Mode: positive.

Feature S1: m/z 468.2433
++++ (> 60 %): [433.2065 [C20H33O10+ loss of H2O + NH3] 451.2162 [C20H35O11+ loss of NH3] 468.2417 [precursor]]
+++ (25–60 %): [173.0805 [C8H13O4+] 217.1064 [C10H17O5+]]
++ (5–25 %): [111.0433 [C6H7O2+] 155.0694 [C8H11O3+] 235.1166 [C10H19O6+] 261.1330 [C12H21O6+] 323.1689 [C14H27O8+] 345.1500 389.1768]
+ (≤ 5 %): [199.0957]
Identity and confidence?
Likely formula C20H34O11 ([M+NH4]+, ion C20H38NO11+). Likely class: Carboxylic acids and derivatives. (p = 0.92). RT = 19 s.
Structure candidates for C20H34O11 [M+NH4]+, most likely first: O=C(O)CCCCC(=O)OCCOCCOC(=O)CCCCC(=O)OCCOCCO (in silico), p=0.11; something else, p=0.89

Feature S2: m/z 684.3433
++++ (> 60 %): [649.3043 [C30H49O15+ loss of H2O + NH3] 684.3412 [precursor]]
+++ (25–60 %): [433.2047 [C20H33O10+]]
++ (5–25 %): [155.0701 [C8H11O3+] 173.0798 [C8H13O4+] 217.1065 [C10H17O5+] 389.1786 [C18H29O9+] 561.2496 605.2782 [C28H45O14+ loss of C2H9NO2] 667.3130]
+ (≤ 5 %): [261.1315 323.1704 [C14H27O8+] 345.1530 [C16H25O8+] 451.2155 [C20H35O11+] 477.2337 [C22H37O11+] 539.2682 [C24H43O13+]]
What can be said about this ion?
Likely formula C30H50O16 ([M+NH4]+, ion C30H54NO16+). Likely class: Carboxylic acids and derivatives. (p = 0.96). RT = 20 s.
Structure candidates for C30H50O16 [M+NH4]+, most likely first: O=C(O)CCCCC(=O)OCCOCCOC(=O)CCCCC(=O)OCCOCCOC(=O)CCCCC(=O)OCCOCCO (in silico), p=0.20; something else, p=0.80

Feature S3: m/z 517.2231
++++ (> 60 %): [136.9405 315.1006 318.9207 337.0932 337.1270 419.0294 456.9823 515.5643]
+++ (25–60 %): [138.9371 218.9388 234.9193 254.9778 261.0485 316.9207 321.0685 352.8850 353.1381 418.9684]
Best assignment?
No annotation. RT = 22 s

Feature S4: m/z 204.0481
++++ (> 60 %): [187.0220 [C8H8FO2S+ loss of NH3] 204.0480 [precursor]]
+++ (25–60 %): [104.0626]
++ (5–25 %): [78.0480 103.0549]
+ (≤ 5 %): [77.0405 [C3H6FO+]]
What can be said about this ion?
Putatively 4-(2-Aminoethyl)benzenesulfonyl fluoride (C8H10FNO2S, [M+H]+): NCCc1ccc(S(=O)(=O)F)cc1 A positional isomer or stereoisomer could give the same spectrum. Class: Benzenoids > Benzene and substituted derivatives. RT = 24 s

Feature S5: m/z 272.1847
++++ (> 60 %): [195.1370 [C12H19O2+ loss of C2H7NO2] 255.1584 [C14H23O4+ loss of NH3]]
++ (5–25 %): [109.1015 [C8H13+] 139.0745 [C8H11O2+] 149.1324 [C11H17+] 151.1477 [C11H19+] 167.1435 [C11H19O+] 237.1447 272.1850 [precursor]]
+ (≤ 5 %): [137.0961 191.1392 237.1850 255.1244]
Which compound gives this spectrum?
Composition C14H26NO4+; not identified further. (p = 1.00). RT = 27 s

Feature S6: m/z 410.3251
++++ (> 60 %): [357.2780 [C24H37O2+ loss of 2 H2O + NH3]]
+++ (25–60 %): [410.3240 [precursor]]
++ (5–25 %): [339.2675 [C24H35O+ loss of H9NO3] 375.2883 [C24H39O3+ loss of H2O + NH3]]
+ (≤ 5 %): [215.1795]
Best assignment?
ChenoDeoxyCholic acid, CC(CCC(=O)O)C1CCC2C3C(O)CC4CC(O)CCC4(C)C3CCC12C or a close isomer (C24H40O4, [M+NH4]+). Likely class: Steroids and steroid derivatives. (p = 0.96). RT = 35 s.
Structure candidates for C24H40O4 [M+NH4]+, most likely first: Deoxycholic acid, CC(CCC(=O)O)C1CCC2C3CCC4CC(O)CCC4(C)C3CC(O)C12C, p=0.30; ChenoDeoxyCholic acid, CC(CCC(=O)O)C1CCC2C3C(O)CC4CC(O)CCC4(C)C3CCC12C, p=0.11; Hyodeoxycholic acid, CC(CCC(=O)O)C1CCC2C3CC(O)C4CC(O)CCC4(C)C3CCC12C, p=0.09; 11beta,12beta-Dihydroxy-5beta-cholan-24-oic Acid, CC(CCC(=O)O)C1CCC2C3CCC4CCCCC4(C)C3C(O)C(O)C12C, p=0.05; CC(CCC(=O)O)C1CCC2C3CCC4CC(O)CCC4(C)C3C(O)CC12C, p=0.05; something else, p=0.40

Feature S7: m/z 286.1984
++++ (> 60 %): [269.1732 [C15H25O4+ loss of NH3]]
+++ (25–60 %): [195.0997 195.1368 [C12H19O2+ loss of C3H9NO2] 286.1993 [precursor]]
++ (5–25 %): [125.0955 [C8H13O+] 137.0955 [C9H13O+] 153.0907 [C9H13O2+] 167.1060 [C10H15O2+] 251.1655 [C15H23O3+ loss of H2O + NH3] 251.2023 269.2110]
+ (≤ 5 %): [109.1019 139.0750 [C8H11O2+] 139.1125 151.1474 [C11H19+] 177.0903 213.1113 [C11H17O4+ loss of C4H11N] 233.1862]
Identity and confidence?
Likely formula C15H24O4 ([M+NH4]+, ion C15H28NO4+). (p = 0.93). RT = 40 s

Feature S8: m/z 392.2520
++++ (> 60 %): [392.2535 [precursor]]
+++ (25–60 %): [308.1966 [C16H26N3O3+ loss of C5H8O] 374.2434 [C21H32N3O3+ loss of H2O]]
++ (5–25 %): [207.1111 224.1394 [C11H18N3O2+]]
+ (≤ 5 %): [57.0722 149.0208 150.0253 271.9418 290.1863 [C16H24N3O2+] 291.1705]
Which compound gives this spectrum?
Likely formula C21H33N3O4 ([M+H]+, ion C21H34N3O4+). Likely class: Benzene and substituted derivatives. (p = 0.97). RT = 42 s.
Structure candidates for C21H33N3O4 [M+H]+, most likely first: CC(C)(C)C(=O)Nc1cc(NC(=O)C(C)(C)C)c(O)c(NC(=O)C(C)(C)C)c1 (in silico), p=0.04; CC(C)CC(=O)Nc1cc(NC(=O)CC(C)C)c(O)c(NC(=O)CC(C)C)c1 (in silico), p=0.04; CCCCC(=O)Nc1cc(NC(=O)CCCC)c(O)c(NC(=O)CCCC)c1 (in silico), p=0.03; something else, p=0.89

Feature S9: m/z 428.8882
++++ (> 60 %): [428.8889 [precursor]]
+++ (25–60 %): [98.9852 208.9529 [C3H8Cl2O4P+] 318.9218]
++ (5–25 %): [412.2187]
+ (≤ 5 %): [74.9987 80.9762 137.0024 309.1781]
Identity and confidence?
Composition C9H16Cl6O4P+; not identified further. Likely class: Organic phosphoric acids and derivatives. (p = 1.00). RT = 43 s

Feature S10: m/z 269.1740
++++ (> 60 %): [195.1005 [C11H15O3+ loss of C4H10O]]
+++ (25–60 %): [167.1048 269.1751 [precursor]]
++ (5–25 %): [177.0889 251.1951]
+ (≤ 5 %): [210.1682 213.1089]
What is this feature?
Composition C15H25O4+; not identified further. Another ion of the same compound would help confirm this. (p = 0.94). RT = 44 s

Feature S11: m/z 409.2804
++++ (> 60 %): [392.2526 [C21H34N3O4+ loss of NH3]]
+++ (25–60 %): [308.1955 [C16H26N3O3+] 374.2421 [C21H32N3O3+ loss of H2O + NH3]]
++ (5–25 %): [207.1119 [C11H15N2O2+] 409.2785 [precursor]]
+ (≤ 5 %): [224.1374]
Which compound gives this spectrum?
Tentative composition C21H37N4O4+. (p = 0.89). RT = 46 s.
Structure candidates for C21H33N3O4 [M+NH4]+, most likely first: CC(C)(C)C(=O)Nc1cc(NC(=O)C(C)(C)C)c(O)c(NC(=O)C(C)(C)C)c1 (in silico), p=0.17; something else, p=0.83

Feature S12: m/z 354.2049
++++ (> 60 %): [119.0859 [C9H11+] 319.1690 [C22H23O2+ loss of H2O + NH3] 337.1794 [C22H25O3+ loss of NH3]]
+++ (25–60 %): [354.2051 [precursor]]
++ (5–25 %): [91.0553 105.0367 105.0695 [C8H9+] 145.1005 [C11H13+] 157.1006 [C12H13+] 175.0729 199.1122 [C14H15O+] 201.0912 [C13H13O2+] 291.1741 [C21H23O+ loss of CH5NO2] 301.1619]
+ (≤ 5 %): [219.1116 233.1349 245.1325 [C19H17+] 273.1644 [C21H21+ loss of CH7NO3]]
Which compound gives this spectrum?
Composition C22H28NO3+; not identified further. (p = 0.99). RT = 48 s

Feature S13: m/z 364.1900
++++ (> 60 %): [347.1628 [C23H23O3+ loss of NH3]]
+++ (25–60 %): [329.1526 [C23H21O2+ loss of H2O + NH3] 364.1922 [precursor]]
++ (5–25 %): [119.0859 [C9H11+] 273.1628 [C21H21+ loss of C2H5NO3] 291.1719 301.1573 [C22H21O+ loss of CH5NO2] 319.1679 [C22H23O2+ loss of CH3NO]]
+ (≤ 5 %): [213.1266 251.1091 258.1403 277.1548 303.1714]
Best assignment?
Composition C23H26NO3+; not identified further. (p = 0.98). RT = 48 s

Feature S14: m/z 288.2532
++++ (> 60 %): [135.1163 [C10H15+] 191.1804 [C14H23+ loss of C2H11NO3] 253.2155 [C16H29O2+ loss of H2O + NH3] 288.2514 [precursor]]
+++ (25–60 %): [95.0866 109.1016 [C8H13+] 153.1273 [C10H17O+] 209.1917 271.2234]
++ (5–25 %): [91.0572 107.0884 119.0859 [C9H11+] 121.1005 [C9H13+] 167.1443 217.1981 225.2228 235.2040 271.1678]
What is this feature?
Composition C16H34NO3+; not identified further. (p = 0.95). RT = 50 s

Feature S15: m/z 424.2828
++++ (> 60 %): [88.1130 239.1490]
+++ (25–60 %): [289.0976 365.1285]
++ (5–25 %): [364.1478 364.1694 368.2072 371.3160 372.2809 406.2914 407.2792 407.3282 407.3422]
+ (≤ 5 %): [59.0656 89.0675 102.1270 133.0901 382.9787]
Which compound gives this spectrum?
Not annotated. RT = 54 s

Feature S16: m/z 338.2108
++++ (> 60 %): [321.1841 [C22H25O2+ loss of NH3]]
+++ (25–60 %): [119.0861 [C9H11+]]
++ (5–25 %): [91.0558 105.0703 [C8H9+] 338.2072]
Identity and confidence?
Composition C22H28NO2+; not identified further. (p = 1.00). RT = 63 s

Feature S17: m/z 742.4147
++++ (> 60 %): [742.4163 [precursor]]
++ (5–25 %): [272.2563 [C12H30N7+]]
+ (≤ 5 %): [228.0571 228.0753 233.1813 627.5526 682.3450 [C39H43F3N7O+ loss of C2H8N2]]
What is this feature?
Formula C41H50F3N9O ([M+H]+), rings plus double bonds: 20. No structure assigned. RT = 65 s

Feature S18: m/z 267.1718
++++ (> 60 %): [98.9849 [H4O4P+] 267.1715 [precursor]]
+++ (25–60 %): [211.1081 [C8H20O4P+ from *OP(=O)(OCCCC)OCCCC]]
++ (5–25 %): [80.9743 [H2O3P+] 155.0462 [C4H12O4P+] 208.0572]
+ (≤ 5 %): [184.1861]
What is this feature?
C12H27O4P, seen as [M+H]+; assigned to Tributyl phosphate, CCCCOP(=O)(OCCCC)OCCCC. Likely class: Organic phosphoric acids and derivatives. (p = 0.91). RT = 65 s.
Structure candidates for C12H27O4P [M+H]+, most likely first: Tributyl phosphate, CCCCOP(=O)(OCCCC)OCCCC, p=0.91; something else, p=0.09

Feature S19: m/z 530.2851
++++ (> 60 %): [389.2676 [C24H37O4+] 530.2847 [precursor]]
+ (≤ 5 %): [103.0393 [C4H7O3+] 203.1770 269.2256 [C20H29+] 330.2779]
What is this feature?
Composition C26H45NO8P+; not identified further. Likely class: Glycerophospholipids. (p = 0.97). RT = 82 s

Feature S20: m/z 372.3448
++++ (> 60 %): [354.3351 [C22H44NO2+ loss of H2O] 372.3459 [precursor]]
+++ (25–60 %): [337.3065]
++ (5–25 %): [133.0999 301.2912 309.3148 [C21H41O+ loss of CH5NO2] 319.3013 [C22H39O+ loss of 2 H2O + NH3] 336.3216 354.3036 355.1141 355.2421 355.2862 355.3222 [C22H43O3+ loss of NH3]]
+ (≤ 5 %): [59.0646 83.0853 [C6H11+] 88.1124 147.1177 [C11H15+] 235.2035]
Which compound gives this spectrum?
Composition C22H46NO3+; not identified further. (p = 0.96). RT = 84 s

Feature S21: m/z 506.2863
++++ (> 60 %): [365.2683 [C22H37O4+]]
+++ (25–60 %): [506.2892 [precursor]]
Identity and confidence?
Composition C24H45NO8P+; not identified further. Likely class: Glycerophospholipids. (p = 0.98). RT = 84 s

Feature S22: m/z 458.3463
++++ (> 60 %): [441.3216 [C25H45O6+ loss of NH3] 458.3453 [precursor]]
+++ (25–60 %): [315.1786 [C16H27O6+]]
++ (5–25 %): [121.0644 [C8H9O+] 165.0923 291.2285]
+ (≤ 5 %): [133.0888 209.1158 247.2062 [C17H27O+] 297.2995 373.2145 400.3560]
What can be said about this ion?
Likely formula C25H44O6 ([M+NH4]+, ion C25H48NO6+). Likely class: Benzene and substituted derivatives. (p = 0.98). RT = 90 s.
Structure candidates for C25H44O6 [M+NH4]+, most likely first: CCCCCCC(C)(C)c1ccc(OCCOCCOCCOCCOCCO)cc1, p=0.50; CCCCCCCCCc1ccc(OCCOCCOCCOCCOCCO)cc1, p=0.06; CCC(C)CCC(CC)c1ccc(OCCOCCOCCOCCOCCO)cc1, p=0.04; CCCCCC(C)(CC)c1ccc(OCCOCCOCCOCCOCCO)cc1, p=0.04; something else, p=0.36

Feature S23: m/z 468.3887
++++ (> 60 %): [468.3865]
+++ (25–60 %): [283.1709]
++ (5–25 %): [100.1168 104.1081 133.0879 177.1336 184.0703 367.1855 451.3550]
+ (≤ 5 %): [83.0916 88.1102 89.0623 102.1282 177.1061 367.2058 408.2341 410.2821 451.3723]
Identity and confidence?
Unknown. RT = 92 s

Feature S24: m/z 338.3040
++++ (> 60 %): [321.2786 [C21H37O2+ loss of NH3] 338.3054 [precursor]]
++ (5–25 %): [81.0704 [C6H9+] 95.0851 [C7H11+] 135.1214 254.1853 255.1431 275.2710 296.1570 296.1916 320.1961 320.2659]
+ (≤ 5 %): [67.0555 100.1156 107.0858 [C8H11+] 303.2293 303.2625 321.3132]
Best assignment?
Composition C21H40NO2+; not identified further. (p = 0.99). RT = 109 s

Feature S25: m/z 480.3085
++++ (> 60 %): [339.2882 [C21H39O3+]]
+++ (25–60 %): [462.2961 [C23H45NO6P+ loss of H2O]]
++ (5–25 %): [184.0740 [C5H15NO4P+] 308.2937 [C20H38NO+] 419.2531]
+ (≤ 5 %): [181.0249 240.1030]
What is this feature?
Composition C23H47NO7P+; not identified further. Likely class: Glycerophospholipids. (p = 1.00). RT = 113 s

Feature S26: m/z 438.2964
++++ (> 60 %): [438.2978 [precursor]]
+++ (25–60 %): [266.2829 [C18H36N+]]
++ (5–25 %): [284.2944 [C18H38NO+] 420.2879 [C21H43NO5P+ loss of H2O]]
+ (≤ 5 %): [155.0112 [C3H8O5P+] 239.1500 364.2591 [C18H39NO4P+ loss of C3H6O2] 385.3075 395.2572 421.3468]
Best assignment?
C21H44NO6P, seen as [M+H]+: LPE O-16:1. The chain is known only by its carbons and double bonds. Belongs to ether lysophosphatidylethanolamine. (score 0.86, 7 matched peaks). RT = 118 s

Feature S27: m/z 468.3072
++++ (> 60 %): [468.3120 [precursor]]
+++ (25–60 %): [283.1747 327.2878 [C20H39O3+]]
++ (5–25 %): [88.1130 [C5H14N+] 450.2922 451.3644]
+ (≤ 5 %): [62.0643 133.0835 296.2909 395.3282 450.3148]
Annotation?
Lipid: LPE 17:0 (C22H46NO7P, [M+H]+). RT = 120 s

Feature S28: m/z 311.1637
++++ (> 60 %): [311.1652 [precursor]]
+++ (25–60 %): [135.0440 [C8H7O2+ methylenedioxybenzyl or methoxybenzoyl] 161.0962 [C11H13O+ from *C(=O)c1ccc(C(C)(C)C)cc1]]
+ (≤ 5 %): [118.0805 146.0721 177.0518 203.1066 [C13H15O2+ from *C(=O)CC(=O)c1ccc(C(C)(C)C)cc1]]
Identity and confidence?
[M+H]+ of Avobenzone (C20H22O3); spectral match. COc1ccc(C(=O)CC(=O)c2ccc(C(C)(C)C)cc2)cc1 Regioisomers cannot be ruled out by MS2. Belongs to Phenylpropanoids and polyketides / Linear 1,3-diarylpropanoids. RT = 122 s

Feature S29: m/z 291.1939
++++ (> 60 %): [161.0598 [C10H9O2+ from *C(=O)C=Cc1ccc(OC)cc1]]
+++ (25–60 %): [179.0706 [C10H11O3+ from *OC(=O)C=Cc1ccc(OC)cc1]]
++ (5–25 %): [133.0648 [C9H9O+ from *C=Cc1ccc(OC)cc1] 291.1926 [precursor]]
What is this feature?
C18H26O3, seen as [M+H]+; assigned to Octinoxate, CCCCC(CC)COC(=O)C=Cc1ccc(OC)cc1. Likely class: Cinnamic acids and derivatives. (p = 0.99). RT = 124 s.
Structure candidates for C18H26O3 [M+H]+, most likely first: Octinoxate, CCCCC(CC)COC(=O)C=Cc1ccc(OC)cc1, p=0.99; something else, p=0.01

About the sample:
Run type: pooled QC
Data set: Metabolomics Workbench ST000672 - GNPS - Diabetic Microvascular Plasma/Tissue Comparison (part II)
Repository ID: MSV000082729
